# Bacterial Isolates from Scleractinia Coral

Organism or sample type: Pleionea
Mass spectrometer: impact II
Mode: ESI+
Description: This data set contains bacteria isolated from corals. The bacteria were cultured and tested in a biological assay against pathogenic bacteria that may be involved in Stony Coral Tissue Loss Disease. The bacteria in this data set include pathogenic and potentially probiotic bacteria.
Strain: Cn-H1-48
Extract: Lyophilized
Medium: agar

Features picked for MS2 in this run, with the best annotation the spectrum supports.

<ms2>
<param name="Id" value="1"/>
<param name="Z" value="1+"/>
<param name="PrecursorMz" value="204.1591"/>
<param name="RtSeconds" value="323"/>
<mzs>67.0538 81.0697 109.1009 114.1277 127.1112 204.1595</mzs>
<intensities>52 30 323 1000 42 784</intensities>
<label>"C5H7+" "" "C8H13+" "C7H16N+" "C8H15O+" "precursor"</label>
</ms2>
Ion C10H22NO3+, likely [M+H]+ of C10H21NO3; structure open. Likely class: Carboxylic acids and derivatives. Confidence 0.98.
Possible structures for C10H21NO3 [M+H]+ (probability): CCCCCCC(N)C(O)C(=O)OC (in silico), p=0.11 | not listed, p=0.89

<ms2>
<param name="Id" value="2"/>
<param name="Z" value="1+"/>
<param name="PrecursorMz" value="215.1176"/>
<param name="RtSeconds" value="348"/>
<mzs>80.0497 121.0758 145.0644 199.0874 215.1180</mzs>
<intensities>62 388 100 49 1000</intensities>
<label>"C5H6N+" "C7H9N2+" "C10H9O+" "C12H11N2O+" "precursor"</label>
</ms2>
Ion C13H15N2O+, likely [M+H]+ of C13H14N2O; structure open. Confidence 0.96.

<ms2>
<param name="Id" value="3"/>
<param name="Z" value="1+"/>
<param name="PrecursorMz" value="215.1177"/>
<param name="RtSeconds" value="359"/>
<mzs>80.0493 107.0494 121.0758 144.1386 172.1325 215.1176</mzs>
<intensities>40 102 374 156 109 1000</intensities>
<label>"C5H6N+" "C7H7O+" "C7H9N2+" "" "" "precursor"</label>
</ms2>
Ion C13H15N2O+, likely [M+H]+ of C13H14N2O; structure open. Confidence 0.95.

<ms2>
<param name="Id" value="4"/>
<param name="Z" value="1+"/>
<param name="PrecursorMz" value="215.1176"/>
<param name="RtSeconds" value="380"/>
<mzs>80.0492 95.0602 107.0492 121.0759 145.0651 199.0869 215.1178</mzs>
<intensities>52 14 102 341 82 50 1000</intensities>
<label>"C5H6N+" "C5H7N2+" "C7H7O+" "C7H9N2+" "C10H9O+" "C12H11N2O+" "precursor"</label>
</ms2>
Ion C13H15N2O+, likely [M+H]+ of C13H14N2O; structure open. Confidence 0.96.

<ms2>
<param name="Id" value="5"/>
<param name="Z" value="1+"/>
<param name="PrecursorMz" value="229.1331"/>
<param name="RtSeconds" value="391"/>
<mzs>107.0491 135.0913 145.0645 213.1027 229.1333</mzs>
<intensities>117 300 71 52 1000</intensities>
<label>"C7H7O+" "C8H11N2+" "C10H9O+" "C13H13N2O+" "precursor"</label>
</ms2>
Ion C14H17N2O+, likely [M+H]+ of C14H16N2O; structure open. Confidence 0.96.
Possible structures for C14H16N2O [M+H]+ (probability): Bacillipyrazine A, Cc1nc(C)c(Cc2ccc(O)cc2)nc1C, p=0.37 | not listed, p=0.63

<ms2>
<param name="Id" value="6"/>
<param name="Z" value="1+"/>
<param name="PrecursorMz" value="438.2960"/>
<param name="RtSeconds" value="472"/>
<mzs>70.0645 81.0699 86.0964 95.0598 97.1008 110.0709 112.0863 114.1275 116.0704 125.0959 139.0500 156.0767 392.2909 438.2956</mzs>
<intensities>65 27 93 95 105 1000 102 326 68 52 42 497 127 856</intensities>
<label>"C4H8N+" "" "C5H12N+" "C5H7N2+" "C7H13+" "C5H8N3+" "C5H10N3+" "C7H16N+" "C5H10NO2+" "C8H13O+" "C6H7N2O2+" "C6H10N3O2+" "C22H38N3O3+" "precursor"</label>
</ms2>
Ion C23H40N3O5+, likely [M+H]+ of C23H39N3O5; structure open. Likely class: Carboxylic acids and derivatives. Confidence 0.93.
Possible structures for C23H39N3O5 [M+H]+ (probability): O=C(O)CCCCCCCCCCCCCCCC(=O)NC(Cc1cnc[nH]1)C(=O)O (in silico), p=0.12 | CCCCCCCCOC(=O)CCCCCCCC(=O)NC(Cc1cnc[nH]1)C(=O)O (in silico), p=0.04 | not listed, p=0.84

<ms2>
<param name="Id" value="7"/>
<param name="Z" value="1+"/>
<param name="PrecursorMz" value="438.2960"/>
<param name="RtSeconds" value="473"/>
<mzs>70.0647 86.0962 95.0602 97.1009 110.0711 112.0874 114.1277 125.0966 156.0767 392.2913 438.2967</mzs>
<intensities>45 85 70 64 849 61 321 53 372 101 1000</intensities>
<label>"C4H8N+" "C5H12N+" "C5H7N2+" "C7H13+" "C5H8N3+" "C5H10N3+" "C7H16N+" "C8H13O+" "C6H10N3O2+" "C22H38N3O3+" "precursor"</label>
</ms2>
Ion C23H40N3O5+, likely [M+H]+ of C23H39N3O5; structure open. Likely class: Carboxylic acids and derivatives. Confidence 0.94.
Possible structures for C23H39N3O5 [M+H]+ (probability): O=C(O)CCCCCCCCCCCCCCCC(=O)NC(Cc1cnc[nH]1)C(=O)O (in silico), p=0.12 | CCCCCCCCOC(=O)CCCCCCCC(=O)NC(Cc1cnc[nH]1)C(=O)O (in silico), p=0.04 | not listed, p=0.84

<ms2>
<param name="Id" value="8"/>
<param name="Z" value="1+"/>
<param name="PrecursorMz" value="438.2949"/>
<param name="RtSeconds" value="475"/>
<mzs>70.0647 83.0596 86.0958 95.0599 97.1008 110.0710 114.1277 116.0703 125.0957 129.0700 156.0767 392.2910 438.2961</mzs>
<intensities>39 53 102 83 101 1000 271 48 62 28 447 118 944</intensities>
<label>"" "C4H7N2+" "C5H12N+" "C5H7N2+" "C7H13+" "C5H8N3+" "C7H16N+" "C5H10NO2+" "C8H13O+" "" "C6H10N3O2+" "C22H38N3O3+" "precursor"</label>
</ms2>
Ion C23H40N3O5+, likely [M+H]+ of C23H39N3O5; structure open. Likely class: Carboxylic acids and derivatives. Confidence 0.94.
Possible structures for C23H39N3O5 [M+H]+ (probability): O=C(O)CCCCCCCCCCCCCCCC(=O)NC(Cc1cnc[nH]1)C(=O)O (in silico), p=0.12 | CCCCCCCCOC(=O)CCCCCCCC(=O)NC(Cc1cnc[nH]1)C(=O)O (in silico), p=0.04 | not listed, p=0.84

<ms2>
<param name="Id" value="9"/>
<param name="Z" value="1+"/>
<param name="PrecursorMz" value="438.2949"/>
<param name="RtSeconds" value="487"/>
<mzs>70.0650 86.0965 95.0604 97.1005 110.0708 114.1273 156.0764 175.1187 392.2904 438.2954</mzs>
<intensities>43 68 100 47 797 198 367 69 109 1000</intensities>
<label>"C4H8N+" "C5H12N+" "C5H7N2+" "C7H13+" "C5H8N3+" "C7H16N+" "C6H10N3O2+" "" "C22H38N3O3+" "precursor"</label>
</ms2>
Ion C23H40N3O5+, likely [M+H]+ of C23H39N3O5; structure open. Likely class: Carboxylic acids and derivatives. Confidence 0.93.
Possible structures for C23H39N3O5 [M+H]+ (probability): O=C(O)CCCCCCCCCCCCCCCC(=O)NC(Cc1cnc[nH]1)C(=O)O (in silico), p=0.12 | CCCCCCCCOC(=O)CCCCCCCC(=O)NC(Cc1cnc[nH]1)C(=O)O (in silico), p=0.04 | not listed, p=0.84

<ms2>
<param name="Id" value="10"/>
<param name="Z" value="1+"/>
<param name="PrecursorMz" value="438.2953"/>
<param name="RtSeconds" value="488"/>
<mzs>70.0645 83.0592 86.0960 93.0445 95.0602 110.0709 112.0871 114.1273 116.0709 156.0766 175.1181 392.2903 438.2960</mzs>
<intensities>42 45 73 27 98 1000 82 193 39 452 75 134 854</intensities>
<label>"C4H8N+" "" "C5H12N+" "" "C5H7N2+" "C5H8N3+" "C5H10N3+" "C7H16N+" "" "C6H10N3O2+" "" "C22H38N3O3+" "precursor"</label>
</ms2>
Ion C23H40N3O5+, likely [M+H]+ of C23H39N3O5; structure open. Likely class: Carboxylic acids and derivatives. Confidence 0.93.
Possible structures for C23H39N3O5 [M+H]+ (probability): O=C(O)CCCCCCCCCCCCCCCC(=O)NC(Cc1cnc[nH]1)C(=O)O (in silico), p=0.12 | CCCCCCCCOC(=O)CCCCCCCC(=O)NC(Cc1cnc[nH]1)C(=O)O (in silico), p=0.04 | not listed, p=0.84

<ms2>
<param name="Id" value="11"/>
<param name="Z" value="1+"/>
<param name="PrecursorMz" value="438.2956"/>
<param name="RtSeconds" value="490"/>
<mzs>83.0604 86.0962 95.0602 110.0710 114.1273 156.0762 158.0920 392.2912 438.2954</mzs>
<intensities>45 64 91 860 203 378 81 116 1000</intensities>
<label>"C4H7N2+" "C5H12N+" "C5H7N2+" "C5H8N3+" "C7H16N+" "C6H10N3O2+" "C6H12N3O2+" "C22H38N3O3+" "precursor"</label>
</ms2>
Ion C23H40N3O5+, likely [M+H]+ of C23H39N3O5; structure open. Likely class: Carboxylic acids and derivatives. Confidence 0.93.
Possible structures for C23H39N3O5 [M+H]+ (probability): O=C(O)CCCCCCCCCCCCCCCC(=O)NC(Cc1cnc[nH]1)C(=O)O (in silico), p=0.12 | CCCCCCCCOC(=O)CCCCCCCC(=O)NC(Cc1cnc[nH]1)C(=O)O (in silico), p=0.04 | not listed, p=0.84

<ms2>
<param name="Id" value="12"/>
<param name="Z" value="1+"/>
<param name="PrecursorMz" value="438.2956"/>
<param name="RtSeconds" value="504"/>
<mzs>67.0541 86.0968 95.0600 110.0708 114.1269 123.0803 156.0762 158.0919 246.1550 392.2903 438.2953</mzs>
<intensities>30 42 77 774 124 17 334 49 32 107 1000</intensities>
<label>"" "C5H12N+" "C5H7N2+" "C5H8N3+" "C7H16N+" "" "C6H10N3O2+" "C6H12N3O2+" "" "C22H38N3O3+" "precursor"</label>
</ms2>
Ion C23H40N3O5+, likely [M+H]+ of C23H39N3O5; structure open. Likely class: Carboxylic acids and derivatives. Confidence 0.93.
Possible structures for C23H39N3O5 [M+H]+ (probability): O=C(O)CCCCCCCCCCCCCCCC(=O)NC(Cc1cnc[nH]1)C(=O)O (in silico), p=0.12 | CCCCCCCCOC(=O)CCCCCCCC(=O)NC(Cc1cnc[nH]1)C(=O)O (in silico), p=0.04 | not listed, p=0.84

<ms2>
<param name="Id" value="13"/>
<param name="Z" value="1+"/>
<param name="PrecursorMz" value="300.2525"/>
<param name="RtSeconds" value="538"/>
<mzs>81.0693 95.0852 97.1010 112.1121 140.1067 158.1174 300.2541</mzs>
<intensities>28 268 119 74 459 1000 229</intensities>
<label>"" "C7H11+" "C7H13+" "C7H14N+" "C8H14NO+" "C8H16NO2+" "precursor"</label>
</ms2>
Ion C17H34NO3+, likely [M+H]+ of C17H33NO3; structure open. Confidence 0.92.

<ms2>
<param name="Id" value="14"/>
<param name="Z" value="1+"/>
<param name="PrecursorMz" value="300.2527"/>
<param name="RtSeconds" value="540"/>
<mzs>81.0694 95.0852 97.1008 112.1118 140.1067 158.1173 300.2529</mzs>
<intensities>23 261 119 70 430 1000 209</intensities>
<label>"" "C7H11+" "C7H13+" "C7H14N+" "C8H14NO+" "C8H16NO2+" "precursor"</label>
</ms2>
Ion C17H34NO3+, likely [M+H]+ of C17H33NO3; structure open. Confidence 0.92.

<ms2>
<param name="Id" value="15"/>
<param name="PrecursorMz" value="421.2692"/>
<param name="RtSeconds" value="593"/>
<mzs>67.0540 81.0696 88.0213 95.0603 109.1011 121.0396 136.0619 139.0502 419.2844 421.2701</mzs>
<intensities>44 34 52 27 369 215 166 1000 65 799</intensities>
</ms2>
Unknown.

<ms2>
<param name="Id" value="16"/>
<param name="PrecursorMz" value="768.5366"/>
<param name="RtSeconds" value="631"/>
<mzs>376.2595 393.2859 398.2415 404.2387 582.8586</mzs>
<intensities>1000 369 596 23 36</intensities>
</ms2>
Unknown.

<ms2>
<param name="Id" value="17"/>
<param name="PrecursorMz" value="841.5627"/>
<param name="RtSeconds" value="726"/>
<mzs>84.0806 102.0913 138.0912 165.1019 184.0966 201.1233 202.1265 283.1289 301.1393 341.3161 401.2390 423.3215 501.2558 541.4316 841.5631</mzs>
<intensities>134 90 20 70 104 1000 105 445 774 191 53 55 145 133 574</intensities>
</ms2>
Not annotated.

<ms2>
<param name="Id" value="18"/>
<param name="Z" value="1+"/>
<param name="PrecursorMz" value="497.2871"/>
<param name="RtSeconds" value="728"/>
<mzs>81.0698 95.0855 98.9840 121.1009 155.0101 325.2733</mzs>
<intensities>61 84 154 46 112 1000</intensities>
<label>"C6H9+" "C7H11+" "H4O4P+" "C9H13+" "C3H8O5P+" "C20H37O3+"</label>
</ms2>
Ion C23H46O9P+, likely [M+H]+ of C23H45O9P; structure open. Likely class: Glycerophospholipids. Confidence 0.97.
